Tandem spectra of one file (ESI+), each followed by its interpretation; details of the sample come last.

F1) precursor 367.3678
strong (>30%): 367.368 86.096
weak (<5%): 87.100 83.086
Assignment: Ion formula C23H47N2O+; adduct and structure open. Elutes at 743 s.
Annotated peaks: 83.086 C6H11+ | 86.096 C5H12N+ | 367.368 C23H47N2O+ (precursor)

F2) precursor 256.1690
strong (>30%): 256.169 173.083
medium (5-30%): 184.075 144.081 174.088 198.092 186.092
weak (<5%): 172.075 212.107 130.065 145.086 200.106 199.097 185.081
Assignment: Ion formula C17H22NO+; adduct and structure open. Class: Quinolines and derivatives. Elutes at 744 s.
Annotated peaks: 130.065 C9H8N+ | 144.081 C10H10N+ | 172.075 C11H10NO+ (loss of C6H12) | 173.083 C11H11NO+• | 184.075 C12H10NO+ (loss of C5H12) | 186.092 C12H12NO+ (loss of C5H10) | 200.106 C13H14NO+ (loss of C4H8) | 212.107 C14H14NO+ (loss of C3H8) | 256.169 C17H22NO+ (precursor)

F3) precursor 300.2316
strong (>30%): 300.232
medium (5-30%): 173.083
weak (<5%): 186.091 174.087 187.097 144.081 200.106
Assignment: C20H30NO+; most likely C20H29NO as [M+H]+. No structure assigned. Class: Quinolines and derivatives. Elutes at 745 s.
Possible structures for C20H29NO [M+H]+ (probability): 2-decyl-3-methyl-1H-quinolin-4-one, CCCCCCCCCCc1[nH]c2ccccc2c(=O)c1C (in silico), p=19% | 2-Undecyl-4(1H)-quinolinone, CCCCCCCCCCCc1cc(=O)c2ccccc2[nH]1, p=4% | CCCCCCCCCCc1cc(OC)c2ccccc2n1, p=4% | 2-(6,7-dimethyloctyl)-3-methyl-1H-quinolin-4-one, Cc1c(CCCCCC(C)C(C)C)[nH]c2ccccc2c1=O, p=4% | 1-methyl-2-n-decylquinolin-4(1h)-one, CCCCCCCCCCc1cc(=O)c2ccccc2n1C, p=3% | none of these, p=66%
Annotated peaks: 144.081 C10H10N+ | 173.083 C11H11NO+• | 186.091 C12H12NO+ | 200.106 C13H14NO+ | 300.232 C20H30NO+ (precursor)

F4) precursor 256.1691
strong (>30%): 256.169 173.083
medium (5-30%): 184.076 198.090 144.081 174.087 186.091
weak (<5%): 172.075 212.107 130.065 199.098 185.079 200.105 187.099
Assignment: 2-(2-Heptenyl)-3-methyl-4-quinolinol, C17H21NO, [M+H]+, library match (level 2). SMILES CCCCC=CCc1[nH]c2ccccc2c(=O)c1C. (Quinolines and derivatives). Elutes at 746 s.
Annotated peaks: 130.065 C9H8N+ | 144.081 C10H10N+ | 172.075 C11H10NO+ from *Cc1[nH]c2ccccc2c(=O)c1C | 173.083 C11H11NO+• | 184.076 C12H10NO+ (loss of C5H12) | 186.091 C12H12NO+ (loss of C5H10) | 198.090 C13H12NO+ from *C=CCc1[nH]c2ccccc2c(=O)c1C | 200.105 C13H14NO+ from *C=CCc1[nH]c2ccccc2c(=O)c1C | 212.107 C14H14NO+ (loss of C3H8) | 256.169 C17H22NO+ (precursor)

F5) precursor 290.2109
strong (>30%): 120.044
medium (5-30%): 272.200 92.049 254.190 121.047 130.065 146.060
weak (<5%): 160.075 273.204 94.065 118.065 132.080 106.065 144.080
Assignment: C18H28NO2+; most likely C18H27NO2 as [M+H]+. No structure assigned. Elutes at 748 s.
Annotated peaks: 92.049 C6H6N+ | 94.065 C6H8N+ | 120.044 C7H6NO+ | 130.065 C9H8N+ | 146.060 C9H8NO+ | 160.075 C10H10NO+ | 254.190 C18H24N+ (loss of 2 H2O) | 272.200 C18H26NO+ (loss of H2O)

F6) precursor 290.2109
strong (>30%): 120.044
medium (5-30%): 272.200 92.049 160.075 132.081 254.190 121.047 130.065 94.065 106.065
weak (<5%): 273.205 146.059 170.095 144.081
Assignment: C18H28NO2+; most likely C18H27NO2 as [M+H]+. No structure assigned. Elutes at 749 s.
Annotated peaks: 92.049 C6H6N+ | 94.065 C6H8N+ | 106.065 C7H8N+ | 120.044 C7H6NO+ | 130.065 C9H8N+ | 132.081 C9H10N+ | 160.075 C10H10NO+ | 254.190 C18H24N+ (loss of 2 H2O) | 272.200 C18H26NO+ (loss of H2O)

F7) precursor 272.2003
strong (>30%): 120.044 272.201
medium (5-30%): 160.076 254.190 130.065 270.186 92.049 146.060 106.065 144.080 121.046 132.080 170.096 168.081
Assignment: Ion formula C18H26NO+; adduct and structure open. Elutes at 750 s.
Annotated peaks: 92.049 C6H6N+ | 106.065 C7H8N+ | 120.044 C7H6NO+ | 130.065 C9H8N+ | 132.080 C9H10N+ | 144.080 C10H10N+ | 146.060 C9H8NO+ | 160.076 C10H10NO+ | 170.096 C12H12N+ | 254.190 C18H24N+ (loss of H2O) | 272.201 C18H26NO+ (precursor)

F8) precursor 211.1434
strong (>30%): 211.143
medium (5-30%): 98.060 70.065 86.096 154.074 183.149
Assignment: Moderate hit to Cyclo(proline-leucine), CC(C)CC1NC(=O)C2CCCN2C1=O; C11H18N2O2 as [M+H]+. The formula is firmer than the structure. Compound class: Carboxylic acids and derivatives. Elutes at 750 s.
Annotated peaks: 70.065 C4H8N+ | 86.096 C5H12N+ | 98.060 C5H8NO+ | 154.074 C7H10N2O2+• | 183.149 C10H19N2O+ (loss of CO) | 211.143 C11H19N2O2+ (precursor)

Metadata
Organism or sample type: Burkholderia
Mass spectrometer: impact
Sample: extract: ethyl acetate; medium: LB; time: 48 h
Study: Burkholderia trimethoprim LB
Keywords: Burkholderia, Trimethoprim
Repository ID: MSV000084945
